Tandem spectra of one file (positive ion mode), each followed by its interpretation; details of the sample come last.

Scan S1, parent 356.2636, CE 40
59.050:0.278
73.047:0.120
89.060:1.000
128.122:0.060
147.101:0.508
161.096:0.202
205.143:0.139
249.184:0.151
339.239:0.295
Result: Ion C16H38NO7+, likely [M+NH4]+ of C16H34O7; structure open. Likely class: Organooxygen compounds. Confidence 0.93. Observed at 5.2 min.
Peak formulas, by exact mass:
  59.050 = C3H7O+
  89.060 = C4H9O2+
  147.101 = C7H15O3+
  161.096 = C11H13O+
  339.239 = C16H35O7+ (loss of NH3)
Chance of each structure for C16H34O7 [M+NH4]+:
  CC(O)COC(C)COC(C)COC(C)COCCOCCO 11%
  CC(CO)OCC(C)OCC(C)OCC(C)OCCOCCO (in silico) 4%
  other 85%

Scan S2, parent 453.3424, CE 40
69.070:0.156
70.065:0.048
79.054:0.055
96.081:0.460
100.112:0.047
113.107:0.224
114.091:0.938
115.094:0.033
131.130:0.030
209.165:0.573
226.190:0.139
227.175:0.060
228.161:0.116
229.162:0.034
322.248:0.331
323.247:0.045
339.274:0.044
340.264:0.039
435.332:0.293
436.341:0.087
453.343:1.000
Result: The ion is C24H45N4O4+. Confidence 0.99. Observed at 5.2 min.
Peak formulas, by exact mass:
  69.070 = C5H9+
  70.065 = C4H8N+
  79.054 = C6H7+
  96.081 = C6H10N+
  100.112 = C6H14N+
  113.107 = C6H13N2+
  114.091 = C6H12NO+
  209.165 = C12H21N2O+
  227.175 = C12H23N2O2+
  322.248 = C18H32N3O2+
  323.247 = C22H31N2+
  340.264 = C23H34NO+
  435.332 = C24H43N4O3+ (loss of H2O)
  453.343 = precursor

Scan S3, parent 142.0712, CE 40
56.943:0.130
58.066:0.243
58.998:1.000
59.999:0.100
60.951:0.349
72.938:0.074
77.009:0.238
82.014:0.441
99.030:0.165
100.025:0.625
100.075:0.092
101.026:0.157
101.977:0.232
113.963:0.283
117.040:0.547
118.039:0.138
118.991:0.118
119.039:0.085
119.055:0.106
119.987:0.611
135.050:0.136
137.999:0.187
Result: Unassigned. Observed at 5.2 min.

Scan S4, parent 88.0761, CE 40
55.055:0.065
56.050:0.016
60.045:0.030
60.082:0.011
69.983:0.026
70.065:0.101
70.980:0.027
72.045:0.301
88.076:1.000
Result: The ion is C4H10NO+. Confidence 0.92. Observed at 5.2 min.
Peak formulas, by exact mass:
  56.050 = C3H6N+ (loss of CH4O)
  60.045 = C2H6NO+ (loss of C2H4)
  70.065 = C4H8N+ (loss of H2O)
  72.045 = C3H6NO+ (loss of CH4)
  88.076 = precursor
Chance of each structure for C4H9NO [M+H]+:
  Isobutyramide, CC(C)C(N)=O 34%
  Dimethylacetamide, CC(=O)N(C)C 17%
  Butyramide, CCCC(N)=O 13%
  2-amino-2-methylcyclopropan-1-ol, CC1(N)CC1O 4%
  butanal oxime, CCCC=NO 4%
  other 28%

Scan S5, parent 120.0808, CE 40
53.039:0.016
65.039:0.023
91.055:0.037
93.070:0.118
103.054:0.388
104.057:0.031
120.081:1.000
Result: The ion is C8H10N+. Confidence 1.00. Observed at 5.2 min.
Peak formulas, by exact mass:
  53.039 = C4H5+ (loss of C4H5N)
  65.039 = C5H5+ (loss of C3H5N)
  91.055 = C7H7+ (loss of CH3N)
  93.070 = C7H9+ (loss of HCN)
  103.054 = C8H7+ (loss of NH3)
  120.081 = precursor

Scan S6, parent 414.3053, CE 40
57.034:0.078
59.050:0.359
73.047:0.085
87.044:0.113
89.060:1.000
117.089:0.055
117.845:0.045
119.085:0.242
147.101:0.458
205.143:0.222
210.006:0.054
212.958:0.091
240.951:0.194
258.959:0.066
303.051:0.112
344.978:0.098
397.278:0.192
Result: The ion is C19H44NO8+. This ion alone may not settle the call. Confidence 0.92. Observed at 5.2 min.
Peak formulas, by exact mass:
  57.034 = C3H5O+
  59.050 = C3H7O+
  87.044 = C4H7O2+
  89.060 = C4H9O2+
  119.085 = C9H11+
  147.101 = C7H15O3+

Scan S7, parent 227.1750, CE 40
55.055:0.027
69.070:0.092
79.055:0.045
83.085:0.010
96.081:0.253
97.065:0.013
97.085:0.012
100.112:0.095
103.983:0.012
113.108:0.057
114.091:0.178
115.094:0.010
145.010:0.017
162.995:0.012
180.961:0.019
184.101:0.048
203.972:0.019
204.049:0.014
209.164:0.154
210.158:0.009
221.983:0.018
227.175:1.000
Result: The ion is C12H23N2O2+. Confidence 0.99. Observed at 5.2 min.
Peak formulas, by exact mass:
  55.055 = C4H7+
  69.070 = C5H9+
  79.055 = C6H7+
  83.085 = C6H11+
  96.081 = C6H10N+
  97.065 = C6H9O+
  100.112 = C6H14N+
  113.108 = C6H13N2+
  114.091 = C6H12NO+
  209.164 = C12H21N2O+ (loss of H2O)
  227.175 = precursor

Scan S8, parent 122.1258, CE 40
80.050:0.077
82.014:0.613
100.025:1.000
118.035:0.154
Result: No annotation. Observed at 5.3 min.

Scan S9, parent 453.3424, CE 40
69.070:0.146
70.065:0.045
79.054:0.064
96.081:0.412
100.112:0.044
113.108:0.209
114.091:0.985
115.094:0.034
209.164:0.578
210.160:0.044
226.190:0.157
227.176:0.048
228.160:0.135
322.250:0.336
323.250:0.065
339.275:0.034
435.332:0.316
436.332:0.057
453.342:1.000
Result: The ion is C24H45N4O4+. Likely class: Lactams. Confidence 0.99. Observed at 5.3 min.
Peak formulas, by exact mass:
  69.070 = C5H9+
  70.065 = C4H8N+
  79.054 = C6H7+
  96.081 = C6H10N+
  100.112 = C6H14N+
  113.108 = C6H13N2+
  114.091 = C6H12NO+
  209.164 = C12H21N2O+
  210.160 = C11H20N3O+
  227.176 = C12H23N2O2+
  228.160 = C12H22NO3+
  322.250 = C18H32N3O2+
  435.332 = C24H43N4O3+ (loss of H2O)
  453.342 = precursor

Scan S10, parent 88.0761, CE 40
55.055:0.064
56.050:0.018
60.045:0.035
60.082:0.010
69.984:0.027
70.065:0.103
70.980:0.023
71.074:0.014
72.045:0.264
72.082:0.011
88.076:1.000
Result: The ion is C4H10NO+. Confidence 0.92. Observed at 5.3 min.
Peak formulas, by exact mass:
  56.050 = C3H6N+ (loss of CH4O)
  60.045 = C2H6NO+ (loss of C2H4)
  70.065 = C4H8N+ (loss of H2O)
  72.045 = C3H6NO+ (loss of CH4)
  88.076 = precursor
Chance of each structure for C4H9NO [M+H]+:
  Isobutyramide, CC(C)C(N)=O 34%
  Dimethylacetamide, CC(=O)N(C)C 17%
  Butyramide, CCCC(N)=O 13%
  2-amino-2-methylcyclopropan-1-ol, CC1(N)CC1O 4%
  butanal oxime, CCCC=NO 4%
  other 28%

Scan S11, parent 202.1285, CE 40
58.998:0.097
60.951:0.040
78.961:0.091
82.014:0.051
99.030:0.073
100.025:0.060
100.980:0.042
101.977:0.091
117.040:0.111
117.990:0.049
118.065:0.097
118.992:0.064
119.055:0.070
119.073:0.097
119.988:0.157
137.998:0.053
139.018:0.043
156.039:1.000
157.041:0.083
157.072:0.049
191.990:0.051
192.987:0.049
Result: Not annotated. Observed at 5.3 min.

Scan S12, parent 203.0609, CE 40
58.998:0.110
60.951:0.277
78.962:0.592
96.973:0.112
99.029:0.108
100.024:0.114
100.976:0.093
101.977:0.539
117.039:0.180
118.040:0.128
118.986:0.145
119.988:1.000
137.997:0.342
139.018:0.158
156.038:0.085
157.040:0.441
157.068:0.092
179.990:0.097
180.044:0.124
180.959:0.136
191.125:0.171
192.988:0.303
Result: No confident match or formula. Observed at 5.3 min.

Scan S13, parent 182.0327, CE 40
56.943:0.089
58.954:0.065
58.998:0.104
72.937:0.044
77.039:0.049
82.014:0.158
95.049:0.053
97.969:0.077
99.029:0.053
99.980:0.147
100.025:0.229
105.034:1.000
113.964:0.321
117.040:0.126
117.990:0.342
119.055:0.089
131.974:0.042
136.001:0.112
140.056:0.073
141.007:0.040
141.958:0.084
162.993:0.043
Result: No confident match or formula. Observed at 5.3 min.

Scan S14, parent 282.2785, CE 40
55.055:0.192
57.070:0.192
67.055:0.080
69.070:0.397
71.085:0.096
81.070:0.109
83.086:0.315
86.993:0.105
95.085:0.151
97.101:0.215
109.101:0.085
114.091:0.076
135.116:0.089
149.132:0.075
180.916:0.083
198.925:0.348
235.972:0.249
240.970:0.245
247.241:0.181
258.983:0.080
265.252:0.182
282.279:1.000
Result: The ion is C18H36NO+. Confidence 1.00. Observed at 5.3 min.
Peak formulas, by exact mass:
  55.055 = C4H7+
  57.070 = C4H9+
  67.055 = C5H7+
  69.070 = C5H9+
  71.085 = C5H11+
  81.070 = C6H9+
  83.086 = C6H11+
  95.085 = C7H11+
  97.101 = C7H13+
  109.101 = C8H13+
  114.091 = C6H12NO+
  149.132 = C11H17+
  265.252 = C18H33O+ (loss of NH3)
  282.279 = precursor

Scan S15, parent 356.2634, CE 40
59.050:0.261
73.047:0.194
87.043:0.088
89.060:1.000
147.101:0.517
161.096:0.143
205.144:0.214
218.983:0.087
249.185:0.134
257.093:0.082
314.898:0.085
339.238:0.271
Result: Ion C16H38NO7+, likely [M+NH4]+ of C16H34O7; structure open. Likely class: Organooxygen compounds. Confidence 0.93. Observed at 5.3 min.
Peak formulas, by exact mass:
  59.050 = C3H7O+
  87.043 = C4H7O2+
  89.060 = C4H9O2+
  147.101 = C7H15O3+
  161.096 = C11H13O+
  339.238 = C16H35O7+ (loss of NH3)
Chance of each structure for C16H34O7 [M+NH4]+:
  CC(O)COC(C)COC(C)COC(C)COCCOCCO 11%
  CC(CO)OCC(C)OCC(C)OCC(C)OCCOCCO (in silico) 4%
  other 85%

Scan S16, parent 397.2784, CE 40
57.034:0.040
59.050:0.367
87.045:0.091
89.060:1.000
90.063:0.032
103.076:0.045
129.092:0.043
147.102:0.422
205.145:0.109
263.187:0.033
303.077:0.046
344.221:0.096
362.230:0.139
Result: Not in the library, but it fragments like PPG (7) (CC(O)COC(C)COC(C)COC(C)COC(C)COC(C)COC(C)CO) offset by -28.0313 = -C2H4. Formula C19H40O8, [M+H]+. Treat the relationship as a lead only. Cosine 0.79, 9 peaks. Observed at 5.3 min.
Peak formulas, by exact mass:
  57.034 = C3H5O+
  59.050 = C3H7O+
  89.060 = C4H9O2+
  129.092 = C7H13O2+
  147.102 = C7H15O3+

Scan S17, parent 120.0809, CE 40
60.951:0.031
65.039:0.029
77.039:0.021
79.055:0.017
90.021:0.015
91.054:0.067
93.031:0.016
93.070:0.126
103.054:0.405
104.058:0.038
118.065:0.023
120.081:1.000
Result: The ion is C8H10N+. Confidence 1.00. Observed at 5.3 min.
Peak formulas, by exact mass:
  65.039 = C5H5+ (loss of C3H5N)
  77.039 = C6H5+ (loss of C2H5N)
  79.055 = C6H7+ (loss of C2H3N)
  91.054 = C7H7+ (loss of CH3N)
  93.070 = C7H9+ (loss of HCN)
  103.054 = C8H7+ (loss of NH3)
  120.081 = precursor

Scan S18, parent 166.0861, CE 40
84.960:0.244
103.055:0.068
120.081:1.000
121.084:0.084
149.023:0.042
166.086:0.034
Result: Tentative: Phenylalanine (C9H11NO2, [M+H]+), NC(Cc1ccccc1)C(=O)O, or a close isomer. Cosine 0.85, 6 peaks. Observed at 5.3 min.
Peak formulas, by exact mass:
  103.055 = C8H7+ (loss of CH5NO2)
  120.081 = C8H10N+ (loss of CH2O2)
  166.086 = precursor

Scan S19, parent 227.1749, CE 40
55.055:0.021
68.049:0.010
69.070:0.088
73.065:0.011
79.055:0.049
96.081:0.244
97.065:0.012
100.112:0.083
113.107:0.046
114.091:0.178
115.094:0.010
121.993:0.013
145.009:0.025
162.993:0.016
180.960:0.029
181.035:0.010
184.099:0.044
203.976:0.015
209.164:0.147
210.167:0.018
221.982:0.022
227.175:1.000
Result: The ion is C12H23N2O2+. Confidence 0.99. Observed at 5.3 min.
Peak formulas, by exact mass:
  55.055 = C4H7+
  68.049 = C4H6N+
  69.070 = C5H9+
  73.065 = C4H9O+
  79.055 = C6H7+
  96.081 = C6H10N+
  97.065 = C6H9O+
  100.112 = C6H14N+
  113.107 = C6H13N2+
  114.091 = C6H12NO+
  209.164 = C12H21N2O+ (loss of H2O)
  227.175 = precursor

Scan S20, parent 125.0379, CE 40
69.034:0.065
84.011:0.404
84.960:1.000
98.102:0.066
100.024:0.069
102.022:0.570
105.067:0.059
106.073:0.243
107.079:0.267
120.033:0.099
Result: No confident match or formula. Observed at 5.3 min.

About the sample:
Organism: Homo sapiens
Acquired on: Thermo Q Exactive HF-X Orbitrap
Study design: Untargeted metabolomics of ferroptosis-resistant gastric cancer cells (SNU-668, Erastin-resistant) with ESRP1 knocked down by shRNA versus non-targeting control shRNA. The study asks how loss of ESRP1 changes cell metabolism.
This injection: material: gastric cancer cells; strain: SNU-668 Erastin-resistant; genotype: ESRP1 knockdown (shRNA); method: positive ion mode; sample source: siESRP1_1
Data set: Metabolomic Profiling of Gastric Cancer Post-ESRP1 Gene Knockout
